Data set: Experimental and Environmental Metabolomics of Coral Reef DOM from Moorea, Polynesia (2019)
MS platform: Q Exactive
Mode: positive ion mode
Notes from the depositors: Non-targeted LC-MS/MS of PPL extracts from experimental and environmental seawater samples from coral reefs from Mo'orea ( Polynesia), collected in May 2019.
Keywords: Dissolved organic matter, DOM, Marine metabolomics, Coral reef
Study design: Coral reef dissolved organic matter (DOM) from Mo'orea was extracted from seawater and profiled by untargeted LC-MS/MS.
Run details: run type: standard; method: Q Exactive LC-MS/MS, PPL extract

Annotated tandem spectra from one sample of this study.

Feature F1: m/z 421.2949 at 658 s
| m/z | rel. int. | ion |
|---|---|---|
| 79.0545 | 20 | C6H7+ |
| 81.0701 | 65 | C6H9+ |
| 83.0858 | 20 | C6H11+ |
| 85.0649 | 20 | C5H9O+ |
| 93.0700 | 42 | C7H9+ |
| 95.0492 | 62 | C6H7O+ |
| 95.0856 | 56 | C7H11+ |
| 105.0700 | 26 | C8H9+ |
| 107.0855 | 48 | C8H11+ |
| 109.0650 | 34 | C7H9O+ |
| 109.1013 | 100 | C8H13+ |
| 119.0855 | 32 | C9H11+ |
| 121.1013 | 42 | C9H13+ |
| 123.0804 | 22 | C8H11O+ |
| 123.1169 | 40 | C9H15+ |
| 129.0183 | 49 | C5H5O4+ |
| 133.1012 | 35 | C10H13+ |
| 135.1169 | 38 | C10H15+ |
| 145.1011 | 39 | C11H13+ |
| 147.1170 | 29 | C11H15+ |
| 149.1326 | 19 | C11H17+ |
| 151.1118 | 35 | C10H15O+ |
| 157.0131 | 26 | C6H5O5+ |
| 159.1170 | 35 | C12H15+ |
| 173.1328 | 20 | C13H17+ |
| 185.0809 | 26 | C9H13O4+ |
| 193.1590 | 25 | C13H21O+ |
| 421.2903 | 29 | C25H41O5+ precursor |
Ion formula C25H41O5+; adduct and structure open. Class: Prenol lipids. Confidence 1.00.

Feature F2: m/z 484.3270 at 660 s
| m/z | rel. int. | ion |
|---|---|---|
| 79.0545 | 28 | C6H7+ |
| 81.0702 | 24 | C6H9+ |
| 93.0700 | 23 | C7H9+ |
| 95.0492 | 22 | C6H7O+ |
| 95.0856 | 100 | C7H11+ |
| 105.0701 | 25 | C8H9+ |
| 107.0856 | 41 | C8H11+ |
| 109.0650 | 31 | C7H9O+ |
| 109.1014 | 64 | C8H13+ |
| 119.0858 | 29 | C9H11+ |
| 121.1013 | 26 | C9H13+ |
| 123.0805 | 20 | C8H11O+ |
| 125.0599 | 23 | C7H9O2+ |
| 131.0856 | 28 | C10H11+ |
| 133.1013 | 40 | C10H13+ |
| 135.0806 | 25 | C9H11O+ |
| 137.0963 | 40 | C9H13O+ |
| 149.0964 | 38 | C10H13O+ |
| 151.0756 | 31 | C9H11O2+ |
| 157.0862 | 46 | C8H13O3+ |
| 161.1326 | 26 | C12H17+ |
| 177.0913 | 35 | C11H13O2+ |
| 183.1019 | 90 | C10H15O3+ |
| 209.1172 | 54 | C12H17O3+ |
| 227.1277 | 77 | C12H19O4+ |
| 229.1592 | 28 | C16H21O+ |
| 399.2518 | 69 |  |
| 417.2616 | 78 |  |
Ion C26H46NO7+, likely [M+NH4]+ of C26H42O7; structure open. Confidence 0.98.

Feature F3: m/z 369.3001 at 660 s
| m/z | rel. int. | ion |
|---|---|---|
| 81.0701 | 47 | C6H9+ |
| 83.0858 | 24 | C6H11+ |
| 93.0700 | 32 | C7H9+ |
| 95.0857 | 62 | C7H11+ |
| 97.1014 | 24 | C7H13+ |
| 105.0699 | 15 | C8H9+ |
| 107.0857 | 33 | C8H11+ |
| 109.1013 | 42 | C8H13+ |
| 111.0806 | 16 | C7H11O+ |
| 111.1170 | 14 | C8H15+ |
| 119.0857 | 21 | C9H11+ |
| 121.1013 | 50 | C9H13+ |
| 123.1169 | 26 | C9H15+ |
| 133.1013 | 24 | C10H13+ |
| 135.1170 | 45 | C10H15+ |
| 147.1169 | 22 | C11H15+ |
| 149.1327 | 28 | C11H17+ |
| 161.1328 | 14 | C12H17+ |
| 163.1485 | 20 | C12H19+ |
| 175.1481 | 15 | C13H19+ |
| 177.1640 | 14 | C13H21+ |
| 277.2530 | 16 | C19H33O+ loss of C3H8O3 |
| 287.2370 | 15 | C20H31O+ loss of C2H10O3 |
| 305.2123 | 17 |  |
| 305.2473 | 100 | C20H33O2+ loss of C2H8O2 |
| 319.2630 | 45 | C21H35O2+ loss of CH6O2 |
| 324.3268 | 31 |  |
| 337.2738 | 53 | C21H37O3+ loss of CH4O |
Ion C22H41O4+, likely [M+H]+ of C22H40O4; structure open. Class: Fatty Acyls. Confidence 0.81.
Chance of each structure for C22H40O4 [M+H]+: dimethyl (E)-icos-10-enedioate, COC(=O)CCCCCCCCC=CCCCCCCCCC(=O)OC, p=47%; other, p=53%

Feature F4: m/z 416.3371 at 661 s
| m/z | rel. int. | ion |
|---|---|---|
| 81.0701 | 73 | C6H9+ |
| 83.0857 | 36 | C6H11+ |
| 93.0700 | 37 | C7H9+ |
| 95.0856 | 100 | C7H11+ |
| 97.1013 | 29 | C7H13+ |
| 107.0856 | 44 | C8H11+ |
| 109.1013 | 92 | C8H13+ |
| 119.0857 | 32 | C9H11+ |
| 121.1012 | 54 | C9H13+ |
| 123.1169 | 59 | C9H15+ |
| 125.0963 | 25 | C8H13O+ |
| 133.1013 | 37 | C10H13+ |
| 135.1169 | 50 | C10H15+ |
| 137.1326 | 29 | C10H17+ |
| 147.1169 | 27 | C11H15+ |
| 149.1327 | 31 | C11H17+ |
| 151.1483 | 26 | C11H19+ |
| 159.1169 | 28 | C12H15+ |
| 168.1383 | 37 | C10H18NO+ |
| 200.1647 | 59 | C11H22NO2+ |
| 299.2373 | 30 | C21H31O+ |
| 307.2635 | 26 | C20H35O2+ |
| 317.2469 | 67 | C21H33O2+ loss of C2H13NO3 |
| 321.2787 | 78 | C21H37O2+ loss of C2H9NO3 |
| 331.2636 | 64 | C22H35O2+ loss of CH11NO3 |
| 335.2579 | 52 | C21H35O3+ loss of C2H11NO2 |
| 349.2739 | 73 | C22H37O3+ loss of CH9NO2 |
| 367.2857 | 52 | C22H39O4+ loss of CH7NO |
Ion formula C23H46NO5+; adduct and structure open. Confidence 1.00.

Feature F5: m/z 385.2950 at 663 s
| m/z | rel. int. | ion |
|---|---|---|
| 81.0701 | 94 | C6H9+ |
| 83.0857 | 27 | C6H11+ |
| 93.0699 | 24 | C7H9+ |
| 95.0856 | 100 | C7H11+ |
| 97.1012 | 30 | C7H13+ |
| 105.0700 | 15 | C8H9+ |
| 107.0856 | 30 | C8H11+ |
| 109.1013 | 77 | C8H13+ |
| 111.1169 | 14 | C8H15+ |
| 119.0856 | 16 | C9H11+ |
| 121.1013 | 47 | C9H13+ |
| 123.1169 | 46 | C9H15+ |
| 130.0501 | 22 |  |
| 133.1013 | 22 | C10H13+ |
| 135.1169 | 40 | C10H15+ |
| 137.1326 | 21 | C10H17+ |
| 147.1167 | 20 | C11H15+ |
| 149.1326 | 23 | C11H17+ |
| 161.1326 | 26 | C12H17+ |
| 175.1484 | 18 | C13H19+ |
| 179.1432 | 16 | C12H19O+ |
| 257.2270 | 16 | C19H29+ |
| 275.2371 | 31 | C19H31O+ |
| 303.2321 | 23 | C20H31O2+ loss of C2H10O3 |
| 307.2640 | 21 | C20H35O2+ loss of C2H6O3 |
| 317.2844 | 21 |  |
| 321.2415 | 19 |  |
| 335.2946 | 75 |  |
Ion C22H41O5+, likely [M+H]+ of C22H40O5; structure open. Confidence 0.81.

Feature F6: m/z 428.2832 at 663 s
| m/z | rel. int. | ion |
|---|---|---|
| 81.0701 | 25 | C6H9+ |
| 83.0857 | 12 | C6H11+ |
| 93.0699 | 15 | C7H9+ |
| 95.0856 | 31 | C7H11+ |
| 107.0856 | 21 | C8H11+ |
| 109.1012 | 28 | C8H13+ |
| 115.0390 | 21 | C5H7O3+ |
| 115.0576 | 12 | C6H11S+ |
| 119.0856 | 16 | C9H11+ |
| 121.1013 | 23 | C9H13+ |
| 123.1170 | 17 | C9H15+ |
| 133.1013 | 19 | C10H13+ |
| 135.1168 | 21 | C10H15+ |
| 145.1011 | 11 | C11H13+ |
| 147.1170 | 14 | C11H15+ |
| 149.1326 | 15 | C11H17+ |
| 151.1119 | 12 | C10H15O+ |
| 193.1221 | 16 | C12H17O2+ |
| 221.1171 | 17 | C13H17O3+ |
| 253.1436 | 19 | C14H21O4+ |
| 281.2119 | 27 | C17H29O3+ |
| 305.2479 | 19 | C20H33O2+ |
| 309.2065 | 25 | C18H29O4+ |
| 333.2786 | 22 | C22H37O2+ loss of CH5NO2S |
| 343.2637 | 25 | C23H35O2+ loss of H7NO2S |
| 361.2740 | 100 | C23H37O3+ loss of H5NOS |
| 379.2320 | 16 |  |
| 379.2852 | 32 | C23H39O4+ loss of H3NS |
Best formula C23H41NO4S as [M+H]+; not identified further.

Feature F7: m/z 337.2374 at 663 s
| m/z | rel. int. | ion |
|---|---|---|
| 81.0701 | 24 | C6H9+ |
| 83.0858 | 10 | C6H11+ |
| 89.0598 | 23 |  |
| 93.0700 | 13 | C7H9+ |
| 95.0855 | 27 | C7H11+ |
| 97.1014 | 10 | C7H13+ |
| 107.0856 | 15 | C8H11+ |
| 109.1013 | 22 | C8H13+ |
| 111.0441 | 14 | C6H7O2+ |
| 119.0856 | 9 | C9H11+ |
| 121.1013 | 17 | C9H13+ |
| 123.1169 | 11 | C9H15+ |
| 133.1013 | 10 | C10H13+ |
| 135.1167 | 12 | C10H15+ |
| 137.0598 | 100 | C8H9O2+ |
| 147.1170 | 13 | C11H15+ |
| 149.1326 | 11 | C11H17+ |
| 151.0968 | 12 | C6H15O4+ |
| 161.1327 | 11 | C12H17+ |
| 175.1118 | 9 | C12H15O+ |
| 175.1482 | 9 | C13H19+ |
| 179.1069 | 9 | C11H15O2+ |
| 221.1538 | 97 | C14H21O2+ |
| 259.2058 | 16 | C18H27O+ loss of C2H6O3 |
| 277.2166 | 15 | C18H29O2+ loss of C2H4O2 |
| 305.2115 | 65 | C19H29O3+ loss of CH4O |
| 305.2476 | 23 |  |
| 323.2219 | 27 | C19H31O4+ loss of CH2 |
Ion formula C20H33O4+; adduct and structure open. Confidence 1.00.

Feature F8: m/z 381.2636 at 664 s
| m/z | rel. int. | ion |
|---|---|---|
| 79.0544 | 10 | C6H7+ |
| 81.0701 | 9 | C6H9+ |
| 93.0699 | 13 | C7H9+ |
| 95.0856 | 11 | C7H11+ |
| 97.1012 | 18 | C7H13+ |
| 107.0856 | 25 | C8H11+ |
| 109.0648 | 8 | C7H9O+ |
| 109.1012 | 13 | C8H13+ |
| 125.0962 | 31 | C8H13O+ |
| 135.0805 | 13 | C9H11O+ |
| 135.1168 | 27 | C10H15+ |
| 137.0961 | 10 | C9H13O+ |
| 149.0962 | 9 | C10H13O+ |
| 153.0911 | 10 | C9H13O2+ |
| 153.1274 | 18 | C10H17O+ |
| 163.0754 | 37 | C10H11O2+ |
| 163.1117 | 8 | C11H15O+ |
| 175.1118 | 11 | C12H15O+ |
| 191.1067 | 44 | C12H15O2+ |
| 193.1224 | 14 | C12H17O2+ |
| 203.1275 | 31 | C10H19O4+ |
| 231.1592 | 34 | C12H23O4+ |
| 261.1851 | 46 | C17H25O2+ |
| 263.2007 | 20 | C17H27O2+ |
| 289.2163 | 12 | C19H29O2+ loss of C3H8O3 |
| 317.2113 | 100 | C20H29O3+ loss of C2H8O2 |
| 321.2428 | 11 | C20H33O3+ loss of C2H4O2 |
| 349.2377 | 36 | C21H33O4+ loss of CH4O |
Ion formula C22H37O5+; adduct and structure open. Confidence 0.91.
